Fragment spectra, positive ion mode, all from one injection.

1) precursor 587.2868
80.055, 21.9%; 87.044, 15.0% C4H7O2+; 89.059, 100.0%; 102.069, 39.0%; 111.074, 9.9%; 117.091, 12.0% C6H13O2+; 124.081, 34.4%; 133.086, 94.7%; 134.089, 7.5%; 144.078, 16.0%; 146.095, 19.1%; 155.100, 22.7%; 164.105, 8.4%; 166.093, 12.2%; 168.110, 16.0%; 175.095, 6.9%; 177.112, 57.1%; 190.123, 8.2% C12H16NO+; 199.126, 17.1%; 207.787, 7.2%; 221.139, 30.7%; 331.170, 7.7% C23H23O2+; 333.181, 12.2% C18H25N2O4+; 343.165, 59.9% C19H23N2O4+; 344.175, 13.9% C22H22N3O+; 345.182, 7.3%; 346.195, 8.7%; 347.197, 7.7% C19H27N2O4+; 390.181, 7.8% C23H24N3O3+; 462.204, 19.3%; 463.211, 19.2% C28H31O6+; 464.223, 23.0% C31H30NO3+; 465.224, 14.8% C28H33O6+; 466.227, 7.2%; 585.319, 9.4%; 587.293, 37.4% precursor
-> Ion C33H39N4O6+, likely [M+H]+ of C33H38N4O6; structure open. Likely class: Tetrapyrroles and derivatives. Observed at 4.2 min.
Candidates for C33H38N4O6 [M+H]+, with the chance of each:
- 46% C=CC1=C(C)C(Cc2[nH]c(C=c3[nH]c(=CC4=NC(=O)C(C)C4=CC)c(C)c3CCC(=O)O)c(CCC(=O)O)c2C)NC1=O
- 54% something else

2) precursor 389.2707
135.120, 4.4%; 157.102, 4.8% C12H13+; 159.118, 6.9% C12H15+; 177.130, 4.2%; 181.102, 4.2% C14H13+; 185.132, 7.7% C14H17+; 193.119, 4.8%; 195.139, 6.1% C12H19O2+; 197.134, 6.5% C15H17+; 199.151, 7.1%; 209.133, 5.5% C16H17+; 211.149, 5.3% C16H19+; 215.148, 7.0%; 225.170, 5.1%; 227.141, 9.1%; 229.157, 5.5%; 241.162, 5.5%; 243.174, 5.6% C17H23O+; 245.155, 13.3% C16H21O2+; 253.161, 5.9%; 271.173, 13.6%; 285.189, 4.5%; 291.213, 4.6% C22H27+ (C2H10O4 lost); 293.224, 6.0% C22H29+ (C2H8O4 lost); 299.199, 4.1% C20H27O2+ (C4H10O2 lost); 311.205, 4.9%; 317.224, 6.0%; 335.238, 29.8% C24H31O+ (3 H2O lost); 336.239, 4.8%; 353.249, 100.0% C24H33O2+ (2 H2O lost); 354.251, 17.6%; 355.227, 4.4% C23H31O3+ (CH6O lost); 355.264, 15.1%; 371.260, 50.4% C24H35O3+ (H2O lost); 372.264, 11.9%; 389.270, 80.6% precursor
-> The ion is C24H37O4+. Likely class: Steroids and steroid derivatives. Observed at 4.2 min.

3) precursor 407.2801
143.086, 3.0% C11H11+; 145.101, 4.3% C11H13+; 147.116, 3.7% C11H15+; 157.101, 2.6% C12H13+; 159.117, 4.2% C12H15+; 163.112, 2.6% C11H15O+; 171.118, 4.3%; 183.116, 3.2% C14H15+; 185.132, 3.5% C14H17+; 197.133, 4.3% C15H17+; 199.149, 6.1% C15H19+; 211.149, 3.6% C16H19+; 213.166, 10.0% C16H21+; 225.165, 3.2%; 227.145, 2.6%; 231.174, 5.4% C16H23O+; 237.165, 2.5%; 243.139, 17.0%; 244.143, 3.3%; 245.154, 5.2% C16H21O2+; 271.170, 4.5%; 285.189, 2.5%; 307.244, 19.4% C23H31+; 308.246, 5.3%; 325.255, 4.5% C23H33O+ (CH6O4 lost); 335.239, 13.0% C24H31O+ (H8O4 lost); 336.243, 4.2%; 353.249, 100.0% C24H33O2+ (3 H2O lost); 354.250, 22.9%; 355.254, 2.7%; 369.240, 2.7%; 371.259, 36.9% C24H35O3+ (2 H2O lost); 372.262, 9.1%; 389.270, 58.0% C24H37O4+ (H2O lost); 390.273, 14.6%; 407.280, 22.1% precursor
-> Formula C24H38O5, ion [M+H]+. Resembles 3-alpha-7-beta-12-keto (CC(CCC(=O)O)C1CCC2C3C(O)CC4CC(O)CCC4(C)C3CC(=O)C12C) but not peak for peak; possibly an isomer. Class: Lipids and lipid-like molecules > Steroids and steroid derivatives. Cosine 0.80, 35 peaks. Observed at 4.2 min.

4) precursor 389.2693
119.085, 12.4% C9H11+; 123.117, 7.0% C9H15+; 137.099, 8.0%; 145.104, 20.1%; 157.103, 7.4%; 159.116, 6.5% C12H15+; 169.105, 11.5%; 171.119, 10.9%; 173.100, 7.5%; 175.112, 6.8% C12H15O+; 175.148, 6.9% C13H19+; 183.120, 12.4%; 185.132, 7.4% C14H17+; 189.166, 6.8%; 197.134, 21.8% C15H17+; 209.134, 17.7%; 213.161, 6.7%; 214.166, 8.8%; 223.147, 7.1%; 225.163, 12.2% C17H21+; 227.144, 10.2% C16H19O+; 243.137, 43.0% C16H19O2+; 245.158, 11.8%; 253.158, 6.7%; 277.190, 7.8%; 307.242, 37.8% C23H31+ (CH6O4 lost); 325.249, 9.8%; 335.238, 20.0% C24H31O+ (3 H2O lost); 336.240, 15.3%; 353.249, 100.0% C24H33O2+ (2 H2O lost); 354.249, 24.4%; 355.262, 8.5%; 371.258, 58.9% C24H35O3+ (H2O lost); 372.261, 13.2%; 373.273, 6.7%; 389.266, 55.9% precursor
-> The ion is C24H37O4+. Likely class: Steroids and steroid derivatives. Observed at 4.2 min.
Candidates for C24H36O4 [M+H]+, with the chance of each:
- 7% 3,12-Diketocholanic acid, CC(CCC(=O)O)C1CCC2C3CCC4CC(=O)CCC4(C)C3CC(=O)C12C
- 3% 9(11),(5beta)-Cholenic acid-3alpha-ol-12-one, CC(CCC(=O)O)C1CCC2C3CCC4CC(O)CCC4(C)C3=CC(=O)C12C
- 90% something else

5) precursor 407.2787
119.085, 2.0% C9H11+; 131.084, 1.9% C10H11+; 143.086, 1.9% C11H11+; 145.102, 4.2% C11H13+; 147.117, 2.9% C11H15+; 157.102, 2.4% C12H13+; 159.115, 3.3%; 163.112, 1.9% C11H15O+; 171.117, 2.2% C13H15+; 183.117, 2.2% C14H15+; 185.133, 3.0% C14H17+; 195.116, 1.9%; 197.134, 5.5% C15H17+; 199.150, 3.3% C15H19+; 211.148, 2.9% C16H19+; 213.164, 10.1% C16H21+; 225.165, 2.1%; 227.145, 2.3%; 231.174, 3.6% C16H23O+; 243.138, 14.5%; 244.141, 2.9%; 245.153, 3.8% C16H21O2+; 271.170, 4.5%; 285.187, 2.6%; 307.242, 20.2% C23H31+; 308.247, 2.8%; 325.253, 5.5% C23H33O+ (CH6O4 lost); 335.236, 12.1%; 336.242, 3.7%; 353.248, 100.0% C24H33O2+ (3 H2O lost); 354.250, 25.5%; 371.257, 47.4% C24H35O3+ (2 H2O lost); 372.262, 13.2%; 389.268, 63.7% C24H37O4+ (H2O lost); 390.272, 17.2%; 407.278, 22.7% precursor
-> Tentative: 3-alpha-7-beta-12-keto (C24H38O5, [M+H]+), CC12C(=O)CC3C(C(O)CC4CC(O)CCC43C)C1CCC2C(C)CCC(=O)O, or a close isomer. The spectrum does not separate it from 7-Ketodeoxycholic acid (CC(CCC(=O)O)C1CCC2C3C(=O)CC4CC(O)CCC4(C)C3CC(O)C12C). Class: Steroids and steroid derivatives. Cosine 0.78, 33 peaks. Observed at 4.3 min.

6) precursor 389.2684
121.101, 13.1% C9H13+; 129.056, 7.7%; 131.082, 8.2%; 143.117, 7.7%; 145.107, 8.7%; 149.129, 12.4%; 157.103, 14.4%; 159.118, 12.9%; 173.131, 12.4%; 182.108, 9.4%; 185.139, 9.4%; 192.884, 8.2%; 197.132, 20.6% C15H17+; 199.146, 8.4%; 200.156, 9.7%; 203.069, 8.9%; 213.157, 11.9%; 221.137, 7.2%; 225.127, 21.3%; 235.143, 14.4%; 239.185, 12.7%; 241.153, 8.9%; 243.139, 16.4% C16H19O2+; 253.141, 9.9%; 253.191, 8.2%; 307.241, 33.0% C23H31+ (CH6O4 lost); 325.253, 10.7% C23H33O+ (CH2O2 + H2O lost); 335.233, 19.6%; 336.232, 8.7%; 353.247, 100.0% C24H33O2+ (2 H2O lost); 353.308, 7.7%; 354.249, 14.9%; 368.769, 9.7%; 371.257, 35.0% C24H35O3+ (H2O lost); 372.267, 10.7%; 383.330, 7.9%
-> The ion is C24H37O4+. Likely class: Steroids and steroid derivatives. Observed at 4.3 min.

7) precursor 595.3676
155.015, 5.4%; 180.100, 72.1%; 181.102, 9.3%; 188.067, 11.2% C7H6N7+; 195.138, 5.3%; 205.090, 13.5%; 206.105, 5.9% C9H12N5O+; 209.135, 6.6% C13H18FO+; 269.131, 5.0%; 303.169, 100.0%; 304.170, 30.2%; 305.157, 5.1% C16H19F2N4+; 319.232, 5.1% C15H29F2N4O+; 325.679, 5.1%; 343.158, 33.5% C21H19N4O+; 344.171, 21.4% C18H20F2N5+; 345.169, 14.4% C21H21N4O+; 383.342, 7.5%; 395.231, 5.6%; 468.235, 17.6% C24H28F2N7O+; 469.255, 9.0% C25H31F2N6O+; 470.258, 5.1%; 493.208, 5.6%; 510.016, 5.6%; 541.333, 16.9%; 541.747, 6.0%; 542.333, 6.3%; 559.314, 6.9%; 559.345, 11.7%; 561.347, 8.2% C31H42FN8O+ (CH3F lost); 577.360, 14.8% C32H43F2N8+ (H2O lost); 578.341, 6.6% C32H42F2N7O+ (NH3 lost); 592.271, 5.4%; 592.314, 8.7%; 593.332, 31.7%; 595.363, 9.5% precursor
-> Formula only (level 4): C32H44F2N8O, [M+H]+. Observed at 4.8 min.

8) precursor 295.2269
81.069, 21.6% C6H9+; 93.070, 17.2% C7H9+; 95.087, 6.6%; 99.078, 41.0%; 104.106, 6.9%; 105.068, 9.1%; 107.048, 15.5%; 118.094, 7.5%; 119.086, 8.0% C9H11+; 121.106, 6.6%; 122.102, 7.5%; 124.076, 6.6%; 127.071, 6.6%; 127.112, 6.6% C8H15O+; 144.088, 8.9%; 149.131, 17.7% C11H17+; 151.113, 15.0% C10H15O+; 152.114, 7.8%; 157.098, 7.8%; 159.115, 11.9%; 161.092, 9.1%; 177.130, 9.1%; 179.143, 100.0% C12H19O+; 180.149, 7.2%; 203.138, 6.9%; 211.071, 8.3%; 213.126, 7.8%; 221.161, 18.3%; 240.192, 9.7%; 245.957, 8.3%; 259.202, 14.7%; 261.136, 7.8%; 270.978, 6.9%; 277.214, 97.8% C18H29O2+ (H2O lost); 278.217, 9.7%; 279.237, 7.2%
-> The ion is C18H31O3+. Observed at 5.9 min.

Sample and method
Species: Homo sapiens
Acquired on: impact
Sample metadata: material: feces; clinical group: healthy; extract: ethanol-water (9:1); time: day 2; method: C18 reverse phase, ESI positive, Maxis Impact HD
Study: Malawi Legume Study
